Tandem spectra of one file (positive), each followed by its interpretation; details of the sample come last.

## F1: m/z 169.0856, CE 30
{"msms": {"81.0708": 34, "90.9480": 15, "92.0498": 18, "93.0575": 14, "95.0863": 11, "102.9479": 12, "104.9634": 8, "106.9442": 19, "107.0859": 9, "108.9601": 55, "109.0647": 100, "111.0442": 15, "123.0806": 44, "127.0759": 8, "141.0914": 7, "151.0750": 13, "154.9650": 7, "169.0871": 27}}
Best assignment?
Composition C9H13O3+; not identified further. Confidence 0.99. It comes off at 7.4 min.
Peak assignments: m/z 81.0708 C6H9+; m/z 95.0863 C7H11+; m/z 107.0859 C8H11+; m/z 109.0647 C7H9O+; m/z 111.0442 C6H7O2+; m/z 123.0806 C8H11O+; m/z 127.0759 C7H11O2+; m/z 141.0914 C8H13O2+; m/z 151.0750 C9H11O2+; m/z 169.0871 precursor

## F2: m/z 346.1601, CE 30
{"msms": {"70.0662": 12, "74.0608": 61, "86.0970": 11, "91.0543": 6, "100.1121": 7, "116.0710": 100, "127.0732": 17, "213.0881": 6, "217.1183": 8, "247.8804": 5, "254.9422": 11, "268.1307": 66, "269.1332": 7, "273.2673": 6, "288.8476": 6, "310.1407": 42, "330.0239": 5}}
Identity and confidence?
Ion C14H24N3O7+, likely [M+H]+ of C14H23N3O7; structure open. Confidence 0.99. It comes off at 4.6 min.
Peak assignments: m/z 70.0662 C4H8N+; m/z 74.0608 C3H8NO+; m/z 86.0970 C5H12N+; m/z 91.0543 C7H7+; m/z 100.1121 C6H14N+; m/z 116.0710 C5H10NO2+; m/z 213.0881 C9H13N2O4+; m/z 217.1183 C9H17N2O4+; m/z 268.1307 C12H18N3O4+; m/z 310.1407 C14H20N3O5+

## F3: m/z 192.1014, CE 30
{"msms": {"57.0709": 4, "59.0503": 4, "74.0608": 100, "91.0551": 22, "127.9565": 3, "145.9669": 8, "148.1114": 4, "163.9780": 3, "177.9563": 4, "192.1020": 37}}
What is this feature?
Composition C11H14NO2+; not identified further. Likely class: Benzene and substituted derivatives. Confidence 0.99. It comes off at 7.1 min.
Peak assignments: m/z 57.0709 C4H9+; m/z 59.0503 C3H7O+; m/z 74.0608 C3H8NO+; m/z 91.0551 C7H7+; m/z 192.1020 precursor

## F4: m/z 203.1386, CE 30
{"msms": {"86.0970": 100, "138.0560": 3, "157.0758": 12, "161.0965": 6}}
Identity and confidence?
Ion C9H19N2O3+, likely [M+H]+ of C9H18N2O3; structure open. Likely class: Carboxylic acids and derivatives. Confidence 0.96. It comes off at 3.0 min.
Peak assignments: m/z 86.0970 C5H12N+
Chance of each structure for C9H18N2O3 [M+H]+: 0.23 Ala-Ile, CCC(C)C(NC(=O)C(C)N)C(=O)O; 0.04 Ala-Leu, CC(C)CC(NC(=O)C(C)N)C(=O)O; 0.73 other

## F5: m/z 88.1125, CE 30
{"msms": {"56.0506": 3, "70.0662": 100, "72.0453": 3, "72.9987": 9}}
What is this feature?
Unknown. It comes off at 5.5 min.

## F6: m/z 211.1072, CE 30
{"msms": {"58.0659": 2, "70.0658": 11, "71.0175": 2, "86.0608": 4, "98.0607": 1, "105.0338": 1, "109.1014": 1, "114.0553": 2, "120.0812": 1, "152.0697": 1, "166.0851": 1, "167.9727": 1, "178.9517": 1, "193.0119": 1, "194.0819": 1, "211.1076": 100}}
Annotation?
Ion C10H15N2O3+, likely [M+H]+ of C10H14N2O3; structure open. Confidence 0.88. It comes off at 4.1 min.
Peak assignments: m/z 58.0659 C3H8N+; m/z 70.0658 C4H8N+; m/z 86.0608 C4H8NO+; m/z 98.0607 C5H8NO+; m/z 105.0338 C7H5O+; m/z 109.1014 C8H13+; m/z 114.0553 C5H8NO2+; m/z 120.0812 C8H10N+; m/z 194.0819 C10H12NO3+; m/z 211.1076 precursor
Chance of each structure for C10H14N2O3 [M+H]+: 0.34 Cyclic-Pro-hyp, O=C1C2CC(O)CN2C(=O)C2CCCN12; 0.66 other

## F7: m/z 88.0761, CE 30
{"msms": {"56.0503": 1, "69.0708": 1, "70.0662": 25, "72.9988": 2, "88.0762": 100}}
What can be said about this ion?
No confident match or formula. It comes off at 5.5 min.

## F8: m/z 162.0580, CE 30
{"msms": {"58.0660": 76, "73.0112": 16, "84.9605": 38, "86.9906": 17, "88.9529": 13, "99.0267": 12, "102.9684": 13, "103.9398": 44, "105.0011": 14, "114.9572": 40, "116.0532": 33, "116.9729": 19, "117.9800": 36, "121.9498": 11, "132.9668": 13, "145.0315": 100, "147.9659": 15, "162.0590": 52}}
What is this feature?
Ion C6H12NO2S+, likely [M+H]+ of C6H11NO2S; structure open. Likely class: Carboxylic acids and derivatives. Confidence 0.94. It comes off at 3.0 min.
Peak assignments: m/z 58.0660 C3H8N+; m/z 73.0112 C3H5S+; m/z 86.9906 C3H3OS+; m/z 99.0267 C5H7S+; m/z 105.0011 C3H5O2S+; m/z 116.0532 C5H10NS+; m/z 145.0315 C6H9O2S+; m/z 162.0590 precursor
Chance of each structure for C6H11NO2S [M+H]+: 0.20 2-ethyl-1,3-thiazolidine-4-carboxylic acid, CCC1NC(C(=O)O)CS1; 0.14 CC1(C)NC(C(=O)O)CS1; 0.66 other

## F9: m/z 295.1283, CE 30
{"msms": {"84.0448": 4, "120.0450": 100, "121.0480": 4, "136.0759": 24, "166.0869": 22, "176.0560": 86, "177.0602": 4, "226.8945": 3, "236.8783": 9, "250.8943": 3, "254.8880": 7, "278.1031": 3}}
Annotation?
Ion C14H19N2O5+, likely [M+H]+ of C14H18N2O5; structure open. Likely class: Carboxylic acids and derivatives. Confidence 1.00. It comes off at 6.3 min.
Peak assignments: m/z 120.0450 C7H6NO+; m/z 136.0759 C8H10NO+; m/z 166.0869 C9H12NO2+; m/z 176.0560 C6H10NO5+
Chance of each structure for C14H18N2O5 [M+H]+: 0.36 Glutamylphenylalanine, NC(CCC(=O)NC(Cc1ccccc1)C(=O)O)C(=O)O; 0.64 other

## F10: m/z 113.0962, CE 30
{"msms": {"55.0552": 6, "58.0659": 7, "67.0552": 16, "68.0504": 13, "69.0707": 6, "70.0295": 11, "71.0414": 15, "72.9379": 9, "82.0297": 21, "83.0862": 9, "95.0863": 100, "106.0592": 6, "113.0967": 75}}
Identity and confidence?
Ion C7H13O+, likely [M+H]+ of C7H12O; structure open. Confidence 0.97. It comes off at 7.0 min.
Peak assignments: m/z 55.0552 C4H7+; m/z 67.0552 C5H7+; m/z 69.0707 C5H9+; m/z 83.0862 C6H11+; m/z 95.0863 C7H11+; m/z 113.0967 precursor
Chance of each structure for C7H12O [M+H]+: 0.31 2-methylcyclohexanone, CC1CCCCC1=O; 0.09 Cyclohexanecarboxaldehyde, O=CC1CCCCC1; 0.60 other

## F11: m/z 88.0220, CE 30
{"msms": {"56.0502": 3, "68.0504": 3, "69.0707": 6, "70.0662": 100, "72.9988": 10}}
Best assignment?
No annotation. It comes off at 6.4 min.

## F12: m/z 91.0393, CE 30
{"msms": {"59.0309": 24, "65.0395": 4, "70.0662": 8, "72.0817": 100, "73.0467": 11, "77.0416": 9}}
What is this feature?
Unknown. It comes off at 7.5 min.

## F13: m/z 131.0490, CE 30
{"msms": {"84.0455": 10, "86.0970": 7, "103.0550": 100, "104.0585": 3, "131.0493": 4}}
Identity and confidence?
Composition C9H7O+; not identified further. Confidence 1.00. It comes off at 3.9 min.
Peak assignments: m/z 103.0550 C8H7+; m/z 131.0493 precursor
Chance of each structure for C9H8O2 [M+H-H2O]+: 0.30 Cinnamic acid, O=C(O)C=Cc1ccccc1; 0.70 other

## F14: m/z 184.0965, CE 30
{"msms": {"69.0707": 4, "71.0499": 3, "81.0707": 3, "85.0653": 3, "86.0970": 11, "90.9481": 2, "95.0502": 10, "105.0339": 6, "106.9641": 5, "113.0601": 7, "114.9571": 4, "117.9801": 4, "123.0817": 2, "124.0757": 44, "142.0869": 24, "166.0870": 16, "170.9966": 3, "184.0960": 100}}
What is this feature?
Composition C9H14NO3+; not identified further. Confidence 0.99. It comes off at 4.5 min.
Peak assignments: m/z 69.0707 C5H9+; m/z 71.0499 C4H7O+; m/z 81.0707 C6H9+; m/z 85.0653 C5H9O+; m/z 86.0970 C5H12N+; m/z 95.0502 C6H7O+; m/z 105.0339 C7H5O+; m/z 113.0601 C6H9O2+; m/z 123.0817 C8H11O+; m/z 124.0757 C7H10NO+; m/z 142.0869 C7H12NO2+; m/z 166.0870 C9H12NO2+; m/z 184.0960 precursor

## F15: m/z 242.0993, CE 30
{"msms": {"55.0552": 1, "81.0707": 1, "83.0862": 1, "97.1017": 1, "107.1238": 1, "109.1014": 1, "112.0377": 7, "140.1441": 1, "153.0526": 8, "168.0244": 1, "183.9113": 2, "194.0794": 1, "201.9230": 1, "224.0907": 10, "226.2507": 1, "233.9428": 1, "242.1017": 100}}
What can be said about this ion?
Composition C9H17NNaO5+; not identified further. Confidence 1.00. It comes off at 4.5 min.
Peak assignments: m/z 55.0552 C4H7+; m/z 81.0707 C6H9+; m/z 83.0862 C6H11+; m/z 97.1017 C7H13+; m/z 109.1014 C8H13+; m/z 112.0377 C3H7NNaO2+; m/z 153.0526 C6H10NaO3+; m/z 194.0794 C8H13NNaO3+; m/z 224.0907 C9H15NNaO4+; m/z 242.1017 precursor

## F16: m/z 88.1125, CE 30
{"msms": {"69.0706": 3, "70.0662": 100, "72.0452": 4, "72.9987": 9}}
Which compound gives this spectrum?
No confident match or formula. It comes off at 3.8 min.

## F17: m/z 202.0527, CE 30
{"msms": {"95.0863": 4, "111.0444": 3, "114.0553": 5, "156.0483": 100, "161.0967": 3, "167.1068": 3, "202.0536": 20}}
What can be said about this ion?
Ion C8H12NO3S+, likely [M+H]+ of C8H11NO3S; structure open. Confidence 0.88. It comes off at 6.9 min.
Peak assignments: m/z 95.0863 C7H11+; m/z 114.0553 C5H8NO2+; m/z 156.0483 C7H10NOS+; m/z 202.0536 precursor

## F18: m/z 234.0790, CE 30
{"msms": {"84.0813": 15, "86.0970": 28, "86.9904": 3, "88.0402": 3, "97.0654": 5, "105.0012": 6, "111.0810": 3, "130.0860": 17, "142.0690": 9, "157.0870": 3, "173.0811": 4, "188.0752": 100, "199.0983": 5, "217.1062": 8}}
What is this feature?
Ion C9H16NO4S+, likely [M+H]+ of C9H15NO4S; structure open. Likely class: Carboxylic acids and derivatives. Confidence 0.99. It comes off at 5.6 min.
Peak assignments: m/z 84.0813 C5H10N+; m/z 86.0970 C5H12N+; m/z 97.0654 C6H9O+; m/z 105.0012 C3H5O2S+; m/z 130.0860 C6H12NO2+; m/z 142.0690 C7H12NS+; m/z 173.0811 C8H13O4+; m/z 188.0752 C8H14NO2S+
Chance of each structure for C9H15NO4S [M+H]+: 0.15 CC(C)CC1(C(=O)O)NC(C(=O)O)CS1 (in silico); 0.85 other

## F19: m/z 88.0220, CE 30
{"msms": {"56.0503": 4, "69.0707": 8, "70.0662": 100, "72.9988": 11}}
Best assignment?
No confident match or formula. It comes off at 7.4 min.

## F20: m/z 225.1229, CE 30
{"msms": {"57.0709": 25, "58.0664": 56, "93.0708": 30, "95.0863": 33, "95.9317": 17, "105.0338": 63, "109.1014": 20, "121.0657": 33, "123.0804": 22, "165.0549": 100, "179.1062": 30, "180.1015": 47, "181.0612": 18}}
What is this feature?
Composition C11H17N2O3+; not identified further. Confidence 0.99. It comes off at 6.0 min.
Peak assignments: m/z 57.0709 C4H9+; m/z 93.0708 C7H9+; m/z 95.0863 C7H11+; m/z 105.0338 C7H5O+; m/z 109.1014 C8H13+; m/z 121.0657 C8H9O+; m/z 123.0804 C8H11O+; m/z 165.0549 C9H9O3+; m/z 181.0612 C8H9N2O3+

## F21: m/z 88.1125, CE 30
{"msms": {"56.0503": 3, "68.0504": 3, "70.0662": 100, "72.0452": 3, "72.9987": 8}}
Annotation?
Not annotated. It comes off at 4.6 min.

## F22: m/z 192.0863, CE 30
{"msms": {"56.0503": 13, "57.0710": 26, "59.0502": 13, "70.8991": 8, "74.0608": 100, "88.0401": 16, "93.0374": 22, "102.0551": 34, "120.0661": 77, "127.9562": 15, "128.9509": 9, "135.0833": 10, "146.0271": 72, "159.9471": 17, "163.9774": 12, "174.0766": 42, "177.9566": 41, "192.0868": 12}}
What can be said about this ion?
Ion C7H14NO5+, likely [M+H]+ of C7H13NO5; structure open. Confidence 0.99. It comes off at 2.6 min.
Peak assignments: m/z 56.0503 C3H6N+; m/z 57.0710 C4H9+; m/z 59.0502 C3H7O+; m/z 74.0608 C3H8NO+; m/z 88.0401 C3H6NO2+; m/z 102.0551 C4H8NO2+; m/z 120.0661 C4H10NO3+; m/z 174.0766 C7H12NO4+; m/z 192.0868 precursor
Chance of each structure for C7H13NO5 [M+H]+: 0.10 N-lactoylthreonine, CC(O)C(=O)NC(C(=O)O)C(C)O; 0.04 CC(O)C(NC(=O)CCO)C(=O)O (in silico); 0.86 other

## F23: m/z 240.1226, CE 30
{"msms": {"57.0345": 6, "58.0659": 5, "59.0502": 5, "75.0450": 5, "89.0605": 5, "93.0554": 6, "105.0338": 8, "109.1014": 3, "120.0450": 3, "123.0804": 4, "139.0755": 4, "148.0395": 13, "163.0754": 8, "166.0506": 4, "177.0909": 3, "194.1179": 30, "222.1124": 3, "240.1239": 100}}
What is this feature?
Composition C12H18NO4+; not identified further. Confidence 0.97. It comes off at 7.4 min.
Peak assignments: m/z 57.0345 C3H5O+; m/z 58.0659 C3H8N+; m/z 59.0502 C3H7O+; m/z 75.0450 C3H7O2+; m/z 89.0605 C4H9O2+; m/z 93.0554 C3H9O3+; m/z 105.0338 C7H5O+; m/z 109.1014 C8H13+; m/z 120.0450 C7H6NO+; m/z 123.0804 C8H11O+; m/z 139.0755 C8H11O2+; m/z 163.0754 C10H11O2+; m/z 166.0506 C8H8NO3+; m/z 177.0909 C11H13O2+; m/z 194.1179 C11H16NO2+; m/z 222.1124 C12H16NO3+; m/z 240.1239 precursor

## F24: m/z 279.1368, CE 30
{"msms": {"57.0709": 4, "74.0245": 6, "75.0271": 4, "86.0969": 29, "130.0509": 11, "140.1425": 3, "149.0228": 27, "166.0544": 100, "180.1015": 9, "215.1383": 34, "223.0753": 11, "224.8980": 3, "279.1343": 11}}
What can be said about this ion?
Ion C11H23N2O4S+, likely [M+H]+ of C11H22N2O4S; structure open. Likely class: Carboxylic acids and derivatives. Confidence 0.96. It comes off at 5.7 min.
Peak assignments: m/z 74.0245 C2H4NO2+; m/z 75.0271 C3H7S+; m/z 86.0969 C5H12N+; m/z 130.0509 C5H8NO3+; m/z 166.0544 C5H12NO3S+; m/z 223.0753 C7H15N2O4S+
Chance of each structure for C11H22N2O4S [M+H]+: 0.39 Ile-Met(O), CCC(C)C(N)C(=O)NC(CC[S+](C)[O-])C(=O)O; 0.18 CC(C)CC(N)C(=O)NC(CCS(C)=O)C(=O)O; 0.43 other

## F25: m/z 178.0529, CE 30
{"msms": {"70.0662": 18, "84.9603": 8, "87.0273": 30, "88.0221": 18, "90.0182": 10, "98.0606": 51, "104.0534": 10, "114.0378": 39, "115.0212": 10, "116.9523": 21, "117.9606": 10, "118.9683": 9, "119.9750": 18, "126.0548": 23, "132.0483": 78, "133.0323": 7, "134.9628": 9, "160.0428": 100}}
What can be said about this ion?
Ion C6H12NO3S+, likely [M+H]+ of C6H11NO3S; structure open. Likely class: Carboxylic acids and derivatives. Confidence 0.99. It comes off at 5.6 min.
Peak assignments: m/z 70.0662 C4H8N+; m/z 87.0273 C4H7S+; m/z 88.0221 C3H6NS+; m/z 90.0182 C2H4NO3+; m/z 98.0606 C5H8NO+; m/z 104.0534 C4H10NS+; m/z 114.0378 C5H8NS+; m/z 115.0212 C5H7OS+; m/z 119.9750 C2H2NO3S+; m/z 126.0548 C6H8NO2+; m/z 132.0483 C5H10NOS+; m/z 133.0323 C5H9O2S+; m/z 160.0428 C6H10NO2S+

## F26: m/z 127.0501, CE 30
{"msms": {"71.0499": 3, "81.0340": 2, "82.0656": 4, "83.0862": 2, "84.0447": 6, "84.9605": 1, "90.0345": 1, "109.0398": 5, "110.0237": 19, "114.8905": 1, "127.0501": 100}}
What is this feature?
Composition C5H7N2O2+; not identified further. Likely class: Diazines. Confidence 1.00. It comes off at 4.0 min.
Peak assignments: m/z 71.0499 C4H7O+; m/z 84.0447 C4H6NO+; m/z 109.0398 C5H5N2O+; m/z 110.0237 C5H4NO2+; m/z 127.0501 precursor

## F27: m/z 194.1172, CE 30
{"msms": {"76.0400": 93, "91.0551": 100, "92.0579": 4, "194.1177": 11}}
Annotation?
Composition C11H16NO2+; not identified further. Confidence 1.00. It comes off at 6.7 min.
Peak assignments: m/z 76.0400 C2H6NO2+; m/z 91.0551 C7H7+; m/z 194.1177 precursor

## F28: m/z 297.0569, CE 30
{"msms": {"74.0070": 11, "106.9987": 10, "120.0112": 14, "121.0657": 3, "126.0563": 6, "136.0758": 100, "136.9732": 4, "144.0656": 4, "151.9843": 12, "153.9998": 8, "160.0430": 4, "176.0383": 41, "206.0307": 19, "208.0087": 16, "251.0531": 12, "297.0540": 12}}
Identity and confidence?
Ion C9H17N2O5S2+, likely [M+H]+ of C9H16N2O5S2; structure open. Likely class: Carboxylic acids and derivatives. Confidence 0.95. It comes off at 2.6 min.
Peak assignments: m/z 74.0070 C2H4NS+; m/z 120.0112 C3H6NO2S+; m/z 126.0563 C6H8NO2+; m/z 136.0758 C8H10NO+; m/z 151.9843 C3H6NO2S2+; m/z 153.9998 C3H8NO2S2+; m/z 176.0383 C6H10NO3S+; m/z 206.0307 C7H12NO2S2+; m/z 251.0531 C8H15N2O3S2+

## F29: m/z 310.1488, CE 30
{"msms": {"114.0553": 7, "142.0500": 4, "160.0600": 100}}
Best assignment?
Ion C12H24NO8+, likely [M+H]+ of C12H23NO8; structure open. Confidence 0.99. It comes off at 5.4 min.
Peak assignments: m/z 114.0553 C5H8NO2+; m/z 142.0500 C6H8NO3+; m/z 160.0600 C6H10NO4+
Chance of each structure for C12H23NO8 [M+H]+: 0.22 O=C(O)COCC(=O)NCCOCCOCCOCCO; 0.78 other

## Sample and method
Organism or sample type: Homo sapiens
Mass spectrometer: Agilent 6545 QTOF
Sample metadata: strain: MDA-MB-231; genotype: KDM2B knockdown (shKDM2B); extract: 80% methanol; material: breast cancer cells; chromatography: Reversed phase; Agilent InfityLab Poroshell 120 SB-C18 (100 x 2.1mm, 2.7um)
Data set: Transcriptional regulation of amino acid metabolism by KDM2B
